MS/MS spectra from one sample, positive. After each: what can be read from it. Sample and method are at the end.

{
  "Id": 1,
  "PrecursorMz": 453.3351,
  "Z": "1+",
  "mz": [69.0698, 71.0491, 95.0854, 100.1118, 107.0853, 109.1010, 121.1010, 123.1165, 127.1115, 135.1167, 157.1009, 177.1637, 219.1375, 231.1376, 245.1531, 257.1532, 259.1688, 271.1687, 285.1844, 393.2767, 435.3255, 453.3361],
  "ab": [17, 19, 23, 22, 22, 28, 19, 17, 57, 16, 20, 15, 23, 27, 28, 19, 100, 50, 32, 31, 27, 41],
  "ann": ["C5H9+", "C4H7O+", "C7H11+", "", "C8H11+", "C8H13+", "C9H13+", "C9H15+", "C8H15O+", "C10H15+", "C12H13+", "C13H21+", "C14H19O2+", "C15H19O2+", "C16H21O2+", "C17H21O2+ loss of C13H24O", "C17H23O2+ loss of C13H22O", "C18H23O2+ loss of C12H22O", "C19H25O2+ loss of C11H20O", "C27H37O2+ loss of C3H8O", "C30H43O2+ loss of H2O", "C30H45O3+ precursor"]
}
Ion formula C30H45O3+; adduct and structure open. Confidence 1.00. Retention 301 s.

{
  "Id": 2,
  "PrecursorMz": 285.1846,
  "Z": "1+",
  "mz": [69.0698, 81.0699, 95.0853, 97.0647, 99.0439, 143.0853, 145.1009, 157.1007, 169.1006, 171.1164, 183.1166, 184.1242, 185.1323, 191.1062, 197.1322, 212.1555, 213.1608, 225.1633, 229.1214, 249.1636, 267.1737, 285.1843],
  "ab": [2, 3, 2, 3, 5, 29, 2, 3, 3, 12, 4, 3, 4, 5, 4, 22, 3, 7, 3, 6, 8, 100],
  "ann": ["C5H9+", "C6H9+", "C7H11+ loss of C12H14O2", "C6H9O+ loss of C13H16O", "C5H7O2+ loss of C14H18", "C11H11+ loss of C8H14O2", "C11H13+ loss of C8H12O2", "C12H13+ loss of C7H12O2", "C13H13+ loss of C6H12O2", "C13H15+ loss of C6H10O2", "C14H15+ loss of C5H10O2", "", "C14H17+ loss of C5H8O2", "C12H15O2+ loss of C7H10", "C15H17+ loss of C4H8O2", "C16H20+•", "", "C17H21+ loss of C2H4O2", "C15H17O2+ loss of C4H8", "C19H21+ loss of 2 H2O", "C19H23O+ loss of H2O", "C19H25O2+ precursor"]
}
Ion formula C19H25O2+; adduct and structure open. Confidence 0.96. Possibly an in-source product of scan 1. Retention 303 s.

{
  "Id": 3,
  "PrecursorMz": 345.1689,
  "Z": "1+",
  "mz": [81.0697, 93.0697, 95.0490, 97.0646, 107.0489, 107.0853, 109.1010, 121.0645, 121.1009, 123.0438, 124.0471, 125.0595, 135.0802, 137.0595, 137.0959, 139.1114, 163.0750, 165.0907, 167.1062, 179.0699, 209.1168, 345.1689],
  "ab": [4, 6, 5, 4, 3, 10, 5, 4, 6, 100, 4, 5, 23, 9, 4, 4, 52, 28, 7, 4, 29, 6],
  "ann": ["C6H9+", "C7H9+", "C6H7O+", "", "", "C8H11+", "C8H13+", "", "C9H13+", "C7H7O2+", "", "C7H9O2+", "C9H11O+", "C8H9O2+", "", "", "C10H11O2+ loss of C10H14O3", "C10H13O2+ loss of C10H12O3", "C10H15O2+ loss of C10H10O3", "", "C12H17O3+ loss of C8H8O2", "C20H25O5+ precursor"]
}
Ion formula C20H25O5+; adduct and structure open. Confidence 1.00. Retention 305 s.

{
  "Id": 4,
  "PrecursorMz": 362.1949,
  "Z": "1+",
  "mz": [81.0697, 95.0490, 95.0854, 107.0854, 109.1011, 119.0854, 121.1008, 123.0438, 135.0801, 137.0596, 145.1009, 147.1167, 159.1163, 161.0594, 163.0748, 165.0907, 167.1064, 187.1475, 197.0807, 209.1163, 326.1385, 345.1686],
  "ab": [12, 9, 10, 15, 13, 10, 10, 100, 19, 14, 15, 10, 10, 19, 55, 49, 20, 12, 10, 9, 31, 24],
  "ann": ["C6H9+", "C6H7O+", "C7H11+", "C8H11+", "C8H13+", "C9H11+", "C9H13+", "C7H7O2+", "C9H11O+", "C8H9O2+", "C11H13+", "C11H15+", "C12H15+", "C10H9O2+", "C10H11O2+ loss of C10H17NO3", "C10H13O2+ loss of C10H15NO3", "C10H15O2+ loss of C10H13NO3", "C14H19+ loss of C6H9NO5", "C10H13O4+ loss of C10H15NO", "C12H17O3+ loss of C8H11NO2", "", "C20H25O5+ loss of NH3"]
}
C20H28NO5+; most likely C20H24O5 as [M+NH4]+. No structure assigned. Confidence 0.94. Retention 307 s.

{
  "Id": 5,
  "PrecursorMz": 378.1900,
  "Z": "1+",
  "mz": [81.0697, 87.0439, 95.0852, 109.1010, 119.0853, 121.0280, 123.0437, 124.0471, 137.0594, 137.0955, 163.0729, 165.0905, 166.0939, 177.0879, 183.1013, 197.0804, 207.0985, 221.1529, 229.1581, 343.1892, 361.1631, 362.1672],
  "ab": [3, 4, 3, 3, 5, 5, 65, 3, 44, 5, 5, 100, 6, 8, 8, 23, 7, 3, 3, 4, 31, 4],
  "ann": ["", "", "", "", "C9H11+", "C7H5O2+", "C7H7O2+", "", "C8H9O2+", "C9H13O+", "", "C10H13O2+", "", "", "C10H15O3+ loss of C10H13NO3", "C10H13O4+ loss of C10H15NO2", "", "", "", "", "C20H25O6+ loss of NH3", ""]
}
C20H28NO6+; most likely C20H24O6 as [M+NH4]+. No structure assigned. Confidence 0.98. Retention 313 s.

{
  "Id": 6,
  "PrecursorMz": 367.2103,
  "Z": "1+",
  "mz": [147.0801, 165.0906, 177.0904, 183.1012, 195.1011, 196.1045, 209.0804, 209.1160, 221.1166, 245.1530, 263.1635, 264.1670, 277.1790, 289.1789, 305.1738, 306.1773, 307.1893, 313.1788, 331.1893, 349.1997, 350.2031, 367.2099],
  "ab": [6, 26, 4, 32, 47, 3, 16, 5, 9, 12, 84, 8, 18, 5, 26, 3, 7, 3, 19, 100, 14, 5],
  "ann": ["C10H11O+", "C10H13O2+", "", "C10H15O3+ loss of C10H16O3", "C11H15O3+ loss of C9H16O3", "", "C11H13O4+ loss of C9H18O2", "C12H17O3+ loss of C8H14O3", "C13H17O3+ loss of C7H14O3", "C16H21O2+ loss of C4H10O4", "C16H23O3+ loss of C4H8O3", "", "C17H25O3+ loss of C3H6O3", "C18H25O3+ loss of C2H6O3", "C18H25O4+ loss of C2H6O2", "", "C18H27O4+ loss of C2H4O2", "", "C20H27O4+ loss of 2 H2O", "C20H29O5+ loss of H2O", "", "C20H31O6+ precursor"]
}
Ion formula C20H31O6+; adduct and structure open. Confidence 0.97. Retention 315 s.

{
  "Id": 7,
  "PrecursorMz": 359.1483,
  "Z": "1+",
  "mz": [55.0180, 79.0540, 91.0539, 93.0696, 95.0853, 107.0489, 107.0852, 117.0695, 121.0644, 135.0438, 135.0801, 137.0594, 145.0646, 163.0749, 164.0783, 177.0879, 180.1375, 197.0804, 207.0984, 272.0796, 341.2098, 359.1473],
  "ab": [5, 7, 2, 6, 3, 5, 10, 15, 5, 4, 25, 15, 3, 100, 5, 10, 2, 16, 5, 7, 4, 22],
  "ann": ["C3H3O+", "C6H7+", "", "C7H9+", "", "C7H7O+", "C8H11+", "C9H9+", "C8H9O+", "", "C9H11O+", "C8H9O2+", "", "C10H11O2+ loss of C10H12O4", "", "", "", "C10H13O4+ loss of C10H10O2", "", "", "", "C20H23O6+ precursor"]
}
Ion formula C20H23O6+; adduct and structure open. Confidence 0.99. Retention 315 s.

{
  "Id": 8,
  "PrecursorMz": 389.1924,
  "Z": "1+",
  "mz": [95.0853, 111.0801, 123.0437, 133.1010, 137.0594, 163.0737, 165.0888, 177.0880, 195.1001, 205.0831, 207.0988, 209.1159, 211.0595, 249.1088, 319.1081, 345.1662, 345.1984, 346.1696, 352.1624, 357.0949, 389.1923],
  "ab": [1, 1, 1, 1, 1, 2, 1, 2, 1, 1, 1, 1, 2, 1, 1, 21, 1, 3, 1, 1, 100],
  "ann": ["", "C7H11O+", "", "", "", "", "C8H14NaO2+", "C9H14NaO2+", "", "C10H14NaO3+ loss of C10H16O3", "C10H16NaO3+ loss of C10H14O3", "", "C10H11O5+ loss of C10H19NaO", "C12H18NaO4+ loss of C8H12O2", "", "C18H26NaO5+ loss of C2H4O", "", "", "", "", "C20H30NaO6+ precursor"]
}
C20H30NaO6+; most likely C20H30O6 as [M+Na]+. No structure assigned. Confidence 0.94. Retention 316 s.

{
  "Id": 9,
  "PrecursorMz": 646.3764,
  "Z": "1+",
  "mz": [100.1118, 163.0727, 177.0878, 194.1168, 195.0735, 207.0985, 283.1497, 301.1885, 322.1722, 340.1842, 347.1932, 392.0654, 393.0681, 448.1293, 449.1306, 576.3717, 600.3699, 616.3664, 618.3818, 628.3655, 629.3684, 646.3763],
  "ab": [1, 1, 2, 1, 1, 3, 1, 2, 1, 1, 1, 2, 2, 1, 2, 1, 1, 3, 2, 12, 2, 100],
  "ann": ["C6H14N+", "C8H12NaO2+", "C9H14NaO2+", "C11H16NO2+", "C7H12N2NaO3+", "C10H16NaO3+", "C10H23N2O7+", "C16H26N2NaO2+", "", "C14H27N3NaO5+", "C17H28N2NaO4+", "", "", "", "", "C28H51N5NaO6+ loss of C3H2O2", "C30H51N5NaO6+ loss of CH2O2", "C30H51N5NaO7+ loss of CH2O", "C30H53N5NaO7+ loss of CO", "C31H51N5NaO7+ loss of H2O", "", "C31H53N5NaO8+ precursor"]
}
C31H53N5NaO8+; most likely C31H53N5O8 as [M+Na]+. No structure assigned. Confidence 0.96. Retention 321 s.

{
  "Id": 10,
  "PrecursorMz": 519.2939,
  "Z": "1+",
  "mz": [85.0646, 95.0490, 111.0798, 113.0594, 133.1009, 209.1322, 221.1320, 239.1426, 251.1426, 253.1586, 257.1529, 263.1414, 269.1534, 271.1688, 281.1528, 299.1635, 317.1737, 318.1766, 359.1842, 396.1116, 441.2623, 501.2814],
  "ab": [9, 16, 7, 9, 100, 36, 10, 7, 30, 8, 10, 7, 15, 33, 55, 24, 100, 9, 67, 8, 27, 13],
  "ann": ["C5H9O+", "C6H7O+", "C7H11O+", "C6H9O2+", "C10H13+", "C16H17+", "C17H17+", "C17H19O+", "C18H19O+", "C18H21O+", "C17H21O2+", "", "C18H21O2+", "C18H23O2+", "C19H21O2+", "C19H23O3+", "C19H25O4+", "", "C21H27O5+ loss of C8H16O3", "", "C27H37O5+ loss of C2H6O3", ""]
}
Ion formula C29H43O8+; adduct and structure open. Confidence 0.99. Retention 322 s.

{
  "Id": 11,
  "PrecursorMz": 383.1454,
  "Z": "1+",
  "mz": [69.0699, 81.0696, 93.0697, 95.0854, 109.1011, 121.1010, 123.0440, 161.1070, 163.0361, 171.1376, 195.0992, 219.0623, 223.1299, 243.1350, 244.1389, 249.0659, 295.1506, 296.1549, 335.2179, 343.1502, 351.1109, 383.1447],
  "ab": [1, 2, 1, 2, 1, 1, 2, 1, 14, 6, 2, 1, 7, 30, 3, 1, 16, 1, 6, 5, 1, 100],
  "ann": ["", "C6H9+", "C7H9+", "C7H11+", "", "", "C7H7O2+", "", "C7H8NaO3+", "C10H19O2+", "C9H16NaO3+ loss of C11H8O3", "", "", "C14H20NaO2+ loss of C6H4O4", "", "", "", "", "", "", "", "C20H24NaO6+ precursor"]
}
C20H24NaO6+; most likely C20H24O6 as [M+Na]+. No structure assigned. Confidence 0.94. Retention 323 s.

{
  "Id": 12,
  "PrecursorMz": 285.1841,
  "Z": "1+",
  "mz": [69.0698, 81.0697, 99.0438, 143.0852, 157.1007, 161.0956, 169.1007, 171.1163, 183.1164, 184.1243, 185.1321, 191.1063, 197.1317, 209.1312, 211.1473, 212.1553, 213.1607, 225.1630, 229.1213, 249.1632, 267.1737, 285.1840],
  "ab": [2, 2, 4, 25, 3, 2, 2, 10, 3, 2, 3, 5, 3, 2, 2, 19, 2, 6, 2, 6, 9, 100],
  "ann": ["C5H9+", "C6H9+", "C5H7O2+ loss of C14H18", "C11H11+ loss of C8H14O2", "C12H13+ loss of C7H12O2", "C11H13O+ loss of C8H12O", "C13H13+ loss of C6H12O2", "C13H15+ loss of C6H10O2", "C14H15+ loss of C5H10O2", "", "C14H17+ loss of C5H8O2", "C12H15O2+ loss of C7H10", "C15H17+ loss of C4H8O2", "C16H17+ loss of C3H8O2", "C16H19+ loss of C3H6O2", "C16H20+•", "", "C17H21+ loss of C2H4O2", "C15H17O2+ loss of C4H8", "C19H21+ loss of 2 H2O", "C19H23O+ loss of H2O", "C19H25O2+ precursor"]
}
Ion formula C19H25O2+; adduct and structure open. Confidence 0.96. Retention 325 s.

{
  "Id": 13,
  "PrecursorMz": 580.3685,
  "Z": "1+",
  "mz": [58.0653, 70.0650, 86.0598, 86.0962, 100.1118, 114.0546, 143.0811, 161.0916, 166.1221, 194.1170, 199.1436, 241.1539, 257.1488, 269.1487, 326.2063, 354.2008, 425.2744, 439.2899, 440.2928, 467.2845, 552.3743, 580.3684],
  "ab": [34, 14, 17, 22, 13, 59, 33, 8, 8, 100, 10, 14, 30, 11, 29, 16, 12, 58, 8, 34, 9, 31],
  "ann": ["C3H8N+", "C4H8N+", "C4H8NO+", "C5H12N+", "C6H14N+", "C5H8NO2+", "C6H11N2O2+", "C6H13N2O3+", "C10H16NO+", "C11H16NO2+", "C10H19N2O2+", "C12H21N2O3+", "C12H21N2O4+", "C13H21N2O4+", "C16H28N3O4+", "C17H28N3O5+", "C21H37N4O5+ loss of C8H13NO2", "C22H39N4O5+ loss of C7H11NO2", "", "C23H39N4O6+ loss of C6H11NO", "C28H50N5O6+ loss of CO", "C29H50N5O7+ precursor"]
}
Ion formula C29H50N5O7+; adduct and structure open. Confidence 1.00. Retention 327 s.

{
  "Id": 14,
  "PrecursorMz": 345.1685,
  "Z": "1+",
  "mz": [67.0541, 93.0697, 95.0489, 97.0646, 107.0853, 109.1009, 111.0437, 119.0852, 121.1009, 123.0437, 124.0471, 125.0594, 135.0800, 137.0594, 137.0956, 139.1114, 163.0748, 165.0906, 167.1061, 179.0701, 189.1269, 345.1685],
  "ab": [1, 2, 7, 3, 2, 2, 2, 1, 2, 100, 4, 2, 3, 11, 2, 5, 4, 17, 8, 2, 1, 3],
  "ann": ["", "", "C6H7O+", "", "", "", "", "", "", "C7H7O2+", "", "", "", "C8H9O2+", "", "C9H15O+", "", "C10H13O2+ loss of C10H12O3", "C10H15O2+ loss of C10H10O3", "", "", "C20H25O5+ precursor"]
}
Ion formula C20H25O5+; adduct and structure open. Confidence 1.00. Retention 329 s.

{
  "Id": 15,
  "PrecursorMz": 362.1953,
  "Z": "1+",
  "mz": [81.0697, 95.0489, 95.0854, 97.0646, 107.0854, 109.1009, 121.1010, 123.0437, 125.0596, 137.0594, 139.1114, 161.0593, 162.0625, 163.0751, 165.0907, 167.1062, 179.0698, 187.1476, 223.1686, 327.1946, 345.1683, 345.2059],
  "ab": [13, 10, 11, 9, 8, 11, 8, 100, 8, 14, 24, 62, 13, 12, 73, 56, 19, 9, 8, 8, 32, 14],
  "ann": ["C6H9+", "C6H7O+", "C7H11+", "C6H9O+", "C8H11+", "C8H13+", "C9H13+", "C7H7O2+", "C7H9O2+", "C8H9O2+", "C9H15O+", "C10H9O2+", "", "C10H11O2+ loss of C10H17NO3", "C10H13O2+ loss of C10H15NO3", "C10H15O2+ loss of C10H13NO3", "C10H11O3+ loss of C10H17NO2", "C14H19+ loss of C6H9NO5", "C14H23O2+ loss of C6H5NO3", "", "C20H25O5+ loss of NH3", ""]
}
C20H28NO5+; most likely C20H24O5 as [M+NH4]+. No structure assigned. Confidence 0.97. Retention 330 s.

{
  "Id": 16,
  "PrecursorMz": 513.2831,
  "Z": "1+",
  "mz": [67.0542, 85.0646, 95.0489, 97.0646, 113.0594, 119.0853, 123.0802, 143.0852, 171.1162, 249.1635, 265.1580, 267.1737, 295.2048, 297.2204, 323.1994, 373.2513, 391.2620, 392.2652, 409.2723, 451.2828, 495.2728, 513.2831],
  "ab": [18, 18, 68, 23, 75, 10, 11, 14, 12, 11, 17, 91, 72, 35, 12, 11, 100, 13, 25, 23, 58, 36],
  "ann": ["C5H7+", "C5H9O+", "C6H7O+", "C6H9O+", "C6H9O2+", "C9H11+", "C8H11O+", "C11H11+", "C13H15+", "C19H21+", "C19H21O+", "C19H23O+", "C21H27O+", "C21H29O+", "C22H27O2+ loss of C8H14O5", "C27H33O+ loss of C3H8O6", "C27H35O2+ loss of C3H6O5", "", "C27H37O3+ loss of C3H4O4", "C29H39O4+ loss of CH2O3", "C30H39O6+ loss of H2O", "C30H41O7+ precursor"]
}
Ion formula C30H41O7+; adduct and structure open. Confidence 0.97. Retention 347 s.

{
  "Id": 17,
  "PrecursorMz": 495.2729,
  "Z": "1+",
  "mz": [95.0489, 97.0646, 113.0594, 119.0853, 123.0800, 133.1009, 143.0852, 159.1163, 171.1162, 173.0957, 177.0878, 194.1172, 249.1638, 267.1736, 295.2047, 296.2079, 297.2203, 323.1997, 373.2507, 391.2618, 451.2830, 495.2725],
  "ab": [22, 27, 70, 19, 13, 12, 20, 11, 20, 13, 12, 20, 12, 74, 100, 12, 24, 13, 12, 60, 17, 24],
  "ann": ["C6H7O+", "C6H9O+", "C6H9O2+", "C9H11+", "C8H11O+", "C10H13+", "C11H11+", "C12H15+", "C13H15+", "C12H13O+", "", "", "C19H21+", "C19H23O+", "C21H27O+", "", "C21H29O+ loss of C9H10O5", "C22H27O2+ loss of C8H12O4", "C27H33O+ loss of C3H6O5", "C27H35O2+ loss of C3H4O4", "C29H39O4+ loss of CO2", "C30H39O6+ precursor"]
}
Ion formula C30H39O6+; adduct and structure open. Another ion of the same compound would help confirm this. Confidence 0.92. Retention 348 s.

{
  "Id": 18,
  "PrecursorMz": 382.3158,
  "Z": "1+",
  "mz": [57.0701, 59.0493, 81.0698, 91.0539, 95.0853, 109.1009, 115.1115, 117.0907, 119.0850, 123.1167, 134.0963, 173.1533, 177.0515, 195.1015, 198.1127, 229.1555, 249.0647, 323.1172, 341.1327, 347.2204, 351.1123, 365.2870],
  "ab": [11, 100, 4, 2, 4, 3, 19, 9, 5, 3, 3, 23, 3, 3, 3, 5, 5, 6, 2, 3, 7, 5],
  "ann": ["C4H9+", "C3H7O+", "C6H9+", "", "", "", "C7H15O+", "C6H13O2+", "C9H11+", "", "", "C10H21O2+", "", "", "", "", "", "", "", "", "", ""]
}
C19H44NO6+; most likely C19H40O6 as [M+NH4]+. No structure assigned. Confidence 0.94. Retention 350 s.
Structure candidates for C19H40O6 [M+NH4]+, most likely first: 5,8,11,14-tetramethyl-4,7,10,13,16-pentaoxaicosan-2-ol, CCCCOCC(C)OCC(C)OCC(C)OCC(C)OCC(C)O, p=21%; CCCCOC(C)COC(C)COC(C)COC(C)COC(C)CO, p=10%; CC(C)COC(C)COC(C)COC(C)COC(C)COC(C)CO, p=6%; something else, p=63%

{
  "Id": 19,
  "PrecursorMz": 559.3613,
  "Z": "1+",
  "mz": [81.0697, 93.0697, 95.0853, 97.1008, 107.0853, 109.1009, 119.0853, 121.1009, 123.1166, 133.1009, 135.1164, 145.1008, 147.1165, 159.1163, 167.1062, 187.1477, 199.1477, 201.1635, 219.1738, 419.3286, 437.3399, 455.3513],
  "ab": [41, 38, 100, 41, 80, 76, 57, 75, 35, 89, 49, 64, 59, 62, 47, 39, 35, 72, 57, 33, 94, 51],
  "ann": ["C6H9+", "C7H9+", "C7H11+", "C7H13+", "C8H11+", "C8H13+", "C9H11+", "C9H13+", "C9H15+", "C10H13+", "C10H15+", "C11H13+", "C11H15+", "C12H15+", "C10H15O2+", "C14H19+", "C15H19+", "C15H21+", "C15H23O+", "C30H43O+ loss of C3H8O6", "C30H45O2+ loss of C3H6O5", "C30H47O3+ loss of C3H4O4"]
}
Best ion formula, uncertain: C33H51O7+. Confidence 0.57. Retention 351 s.

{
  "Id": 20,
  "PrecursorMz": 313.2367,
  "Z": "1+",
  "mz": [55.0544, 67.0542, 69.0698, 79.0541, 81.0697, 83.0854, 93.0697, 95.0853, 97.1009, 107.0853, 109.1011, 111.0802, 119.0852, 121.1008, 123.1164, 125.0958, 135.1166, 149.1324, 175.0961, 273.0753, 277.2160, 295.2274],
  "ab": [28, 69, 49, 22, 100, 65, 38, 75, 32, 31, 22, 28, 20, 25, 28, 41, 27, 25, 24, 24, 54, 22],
  "ann": ["C4H7+", "C5H7+", "C5H9+", "C6H7+", "C6H9+", "C6H11+", "C7H9+", "C7H11+", "C7H13+", "C8H11+", "C8H13+", "C7H11O+", "C9H11+ loss of C9H22O4", "C9H13+ loss of C9H20O4", "C9H15+ loss of C9H18O4", "C8H13O+ loss of C10H20O3", "C10H15+ loss of C8H18O4", "C11H17+ loss of C7H16O4", "", "", "C18H29O2+ loss of 2 H2O", ""]
}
Level 3: related to FA 18:2;O, with +O (+15.9949 Da). (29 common, 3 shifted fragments) Ion C18H33O4+, neutral C18H32O4. The link is tentative. Retention 352 s.

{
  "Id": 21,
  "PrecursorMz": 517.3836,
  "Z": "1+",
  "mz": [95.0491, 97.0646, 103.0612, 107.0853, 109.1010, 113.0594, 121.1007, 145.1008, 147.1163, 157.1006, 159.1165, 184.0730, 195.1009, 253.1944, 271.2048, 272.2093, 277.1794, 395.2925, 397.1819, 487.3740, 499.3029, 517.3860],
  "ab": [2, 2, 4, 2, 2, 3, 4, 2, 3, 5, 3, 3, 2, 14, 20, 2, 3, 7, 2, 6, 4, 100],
  "ann": ["C6H7O+", "C6H9O+", "", "C8H11+", "C8H13+", "C6H9O2+", "C9H13+", "C11H13+", "C11H15+", "C12H13+", "C12H15+", "C9H12O4+•", "C11H15O3+", "C19H25+", "C19H27O+", "", "C17H25O3+", "", "", "C26H51N2O6+ loss of CH2O", "", "C27H53N2O7+ precursor"]
}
Best formula C27H52N2O7 as [M+H]+; not identified further. Retention 359 s.

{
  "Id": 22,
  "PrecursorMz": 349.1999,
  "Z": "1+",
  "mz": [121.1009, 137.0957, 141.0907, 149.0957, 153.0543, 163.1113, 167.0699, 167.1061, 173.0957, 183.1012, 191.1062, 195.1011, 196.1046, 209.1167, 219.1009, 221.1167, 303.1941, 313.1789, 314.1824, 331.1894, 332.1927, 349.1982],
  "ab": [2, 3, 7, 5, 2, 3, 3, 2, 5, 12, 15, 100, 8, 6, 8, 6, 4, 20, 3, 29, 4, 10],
  "ann": ["", "", "C8H13O2+", "C10H13O+", "", "", "", "", "C12H13O+ loss of C8H16O4", "C10H15O3+ loss of C10H14O2", "C12H15O2+ loss of C8H14O3", "C11H15O3+ loss of C9H14O2", "", "C12H17O3+ loss of C8H12O2", "C13H15O3+ loss of C7H14O2", "C13H17O3+ loss of C7H12O2", "", "C20H25O3+ loss of 2 H2O", "", "C20H27O4+ loss of H2O", "", "C20H29O5+ precursor"]
}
Ion formula C20H29O5+; adduct and structure open. Confidence 1.00. Retention 364 s.

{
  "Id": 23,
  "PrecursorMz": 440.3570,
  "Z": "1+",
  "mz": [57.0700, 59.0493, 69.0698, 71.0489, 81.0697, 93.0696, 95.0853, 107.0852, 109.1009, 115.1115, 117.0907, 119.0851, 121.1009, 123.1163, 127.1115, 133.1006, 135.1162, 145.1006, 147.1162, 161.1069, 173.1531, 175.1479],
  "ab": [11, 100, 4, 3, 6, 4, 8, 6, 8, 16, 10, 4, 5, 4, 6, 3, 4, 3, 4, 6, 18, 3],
  "ann": ["C4H9+", "C3H7O+", "", "", "C6H9+", "", "C7H11+", "C8H11+", "C8H13+", "C7H15O+", "C6H13O2+", "C9H11+", "C9H13+", "C9H15+", "C8H15O+", "", "", "", "", "", "C10H21O2+", ""]
}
C22H50NO7+; most likely C22H46O7 as [M+NH4]+. No structure assigned. Confidence 0.92. Retention 373 s.
Structure candidates for C22H46O7 [M+NH4]+, most likely first: CCCCOCC(C)OCC(C)OCC(C)OCC(C)OCC(C)OCC(C)O, p=44%; CCCCOC(C)COC(C)COC(C)COC(C)COC(C)COC(C)CO, p=14%; CC(C)COC(C)COC(C)COC(C)COC(C)COC(C)COC(C)CO, p=5%; something else, p=37%

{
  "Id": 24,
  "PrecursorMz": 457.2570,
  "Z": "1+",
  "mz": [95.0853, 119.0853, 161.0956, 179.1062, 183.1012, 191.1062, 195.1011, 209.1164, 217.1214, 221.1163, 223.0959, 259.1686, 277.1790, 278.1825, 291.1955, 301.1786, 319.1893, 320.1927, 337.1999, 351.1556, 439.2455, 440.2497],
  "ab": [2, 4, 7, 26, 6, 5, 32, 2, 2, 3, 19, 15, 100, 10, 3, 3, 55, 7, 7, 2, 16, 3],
  "ann": ["", "", "C11H13O+", "C11H15O2+", "C10H15O3+", "C12H15O2+", "C11H15O3+", "", "", "", "C12H15O4+", "C17H23O2+ loss of C10H14O4", "C17H25O3+ loss of C10H12O3", "", "", "", "C19H27O4+ loss of C8H10O2", "", "C19H29O5+ loss of C8H8O", "", "C27H35O5+ loss of H2O", ""]
}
Ion formula C27H37O6+; adduct and structure open. Confidence 0.94. Retention 374 s.

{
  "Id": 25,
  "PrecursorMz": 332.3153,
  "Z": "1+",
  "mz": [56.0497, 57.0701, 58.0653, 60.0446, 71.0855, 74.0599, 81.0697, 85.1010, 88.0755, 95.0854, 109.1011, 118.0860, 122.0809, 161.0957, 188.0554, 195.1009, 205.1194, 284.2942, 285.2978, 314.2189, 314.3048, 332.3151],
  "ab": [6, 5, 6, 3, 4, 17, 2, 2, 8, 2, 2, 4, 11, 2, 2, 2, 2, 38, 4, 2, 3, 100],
  "ann": ["C3H6N+", "C4H9+", "C3H8N+", "C2H6NO+", "C5H11+", "C3H8NO+", "C6H9+", "C6H13+", "C4H10NO+", "C7H11+", "C8H13+", "C5H12NO2+", "C4H12NO3+", "", "", "", "", "C18H38NO+ loss of CH4O2", "", "", "C19H40NO2+ loss of H2O", "C19H42NO3+ precursor"]
}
Best ion formula, uncertain: C19H42NO3+. Confidence 0.82. Retention 380 s.

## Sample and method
Organism: Alternaria
Instrument: Q Exactive
Extract: ethyl acetate
Method: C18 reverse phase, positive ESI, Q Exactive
Time: 3 weeks
Material: fungal culture extract
Title: Chemical and Genetic Fungal Diversity
Repository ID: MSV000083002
